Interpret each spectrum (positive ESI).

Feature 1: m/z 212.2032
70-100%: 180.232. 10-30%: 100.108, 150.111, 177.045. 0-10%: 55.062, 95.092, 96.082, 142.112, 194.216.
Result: Unassigned. Retention time: 3.8 min.

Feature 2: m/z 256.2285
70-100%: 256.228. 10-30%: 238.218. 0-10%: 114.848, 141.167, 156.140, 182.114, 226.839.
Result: The ion is C15H30NO2+. Retention time: 3.3 min.

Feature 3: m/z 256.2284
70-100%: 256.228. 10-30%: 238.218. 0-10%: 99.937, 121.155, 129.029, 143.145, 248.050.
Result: The ion is C15H30NO2+. Retention time: 3.9 min.

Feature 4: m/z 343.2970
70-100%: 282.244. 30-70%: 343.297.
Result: The ion is C19H39N2O3+. Retention time: 3.9 min.

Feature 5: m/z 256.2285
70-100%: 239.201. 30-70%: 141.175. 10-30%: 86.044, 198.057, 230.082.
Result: The ion is C15H30NO2+. Retention time: 3.3 min.

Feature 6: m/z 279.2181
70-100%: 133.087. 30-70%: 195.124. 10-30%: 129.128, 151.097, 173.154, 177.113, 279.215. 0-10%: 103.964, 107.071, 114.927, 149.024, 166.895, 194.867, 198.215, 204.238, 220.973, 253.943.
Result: Main product ions: 195.124 C8H19O5+, 133.087 C6H13O3+. C14H31O5+; most likely C14H30O5 as [M+H]+. No structure assigned. Class: Organooxygen compounds. Retention time: 3.7 min.
Chance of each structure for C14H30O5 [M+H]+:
- 2-[2-[2-(2-hexoxyethoxy)ethoxy]ethoxy]ethanol, CCCCCCOCCOCCOCCOCCO (in silico): 13%
- 2-[2-[2-[2-(3-methylpentoxy)ethoxy]ethoxy]ethoxy]ethanol, CCC(C)CCOCCOCCOCCOCCO: 6%
- 2-[2-[2-[2-(4-methylpentoxy)ethoxy]ethoxy]ethoxy]ethanol, CC(C)CCCOCCOCCOCCOCCO: 3%
- none of these: 78%

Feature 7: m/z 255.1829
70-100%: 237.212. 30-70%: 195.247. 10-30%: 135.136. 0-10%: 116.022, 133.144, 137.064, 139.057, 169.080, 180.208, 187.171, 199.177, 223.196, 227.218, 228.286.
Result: No confident match or formula. Retention time: 2.4 min.

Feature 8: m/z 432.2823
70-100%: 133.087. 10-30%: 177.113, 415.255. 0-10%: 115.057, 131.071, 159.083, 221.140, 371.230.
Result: Assigned ions: 415.255 C18H39O10+, 221.140 C10H21O5+, 177.113 C8H17O4+, 133.087 C6H13O3+. [M+NH4]+ of C18H38O10: Nonaethylene glycol, OCCOCCOCCOCCOCCOCCOCCOCCOCCO. Class: Organooxygen compounds. Retention time: 2.3 min.
Chance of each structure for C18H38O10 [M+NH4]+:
- Nonaethylene glycol, OCCOCCOCCOCCOCCOCCOCCOCCOCCO: 92%
- none of these: 8%

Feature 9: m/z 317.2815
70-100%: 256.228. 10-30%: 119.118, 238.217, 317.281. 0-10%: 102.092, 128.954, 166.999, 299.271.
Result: C17H37N2O3+; most likely C17H36N2O3 as [M+H]+. No structure assigned. Retention time: 3.5 min.
Chance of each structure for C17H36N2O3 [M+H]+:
- O=C(CCCCCCCCCCCO)NCCCNCCO (in silico): 8%
- CCCCCCCCCC(O)CC(=O)NCCCNCCO (in silico): 7%
- none of these: 85%

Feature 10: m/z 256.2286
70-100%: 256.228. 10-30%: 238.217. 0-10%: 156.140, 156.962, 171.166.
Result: Assigned ions: 238.217 C15H28NO+, 156.140 C9H18NO+. The ion is C15H30NO2+. Retention time: 3.0 min.

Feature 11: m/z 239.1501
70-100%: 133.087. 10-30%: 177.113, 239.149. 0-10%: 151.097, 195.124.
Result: [M+H]+ of C10H22O6: pentaethylene glycol, OCCOCCOCCOCCOCCO. Class: Organooxygen compounds. Retention time: 2.4 min.
Chance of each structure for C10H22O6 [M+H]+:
- pentaethylene glycol, OCCOCCOCCOCCOCCO: 93%
- none of these: 7%

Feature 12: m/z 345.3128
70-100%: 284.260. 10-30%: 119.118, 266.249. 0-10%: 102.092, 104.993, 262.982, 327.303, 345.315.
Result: Tentative composition C19H41N2O3+. Retention time: 4.7 min.
Chance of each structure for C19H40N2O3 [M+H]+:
- C[N+](C)([O-])CCCNC(=O)CCCCCCCCCCCCCO (in silico): 13%
- none of these: 87%

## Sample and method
Organism: Homo sapiens
Instrument: LTQ Orbitrap Velos
Strain: HEK293T
Time: 48 h
Material: cells
Treatment: viral protein NSP1 plasmid
Title: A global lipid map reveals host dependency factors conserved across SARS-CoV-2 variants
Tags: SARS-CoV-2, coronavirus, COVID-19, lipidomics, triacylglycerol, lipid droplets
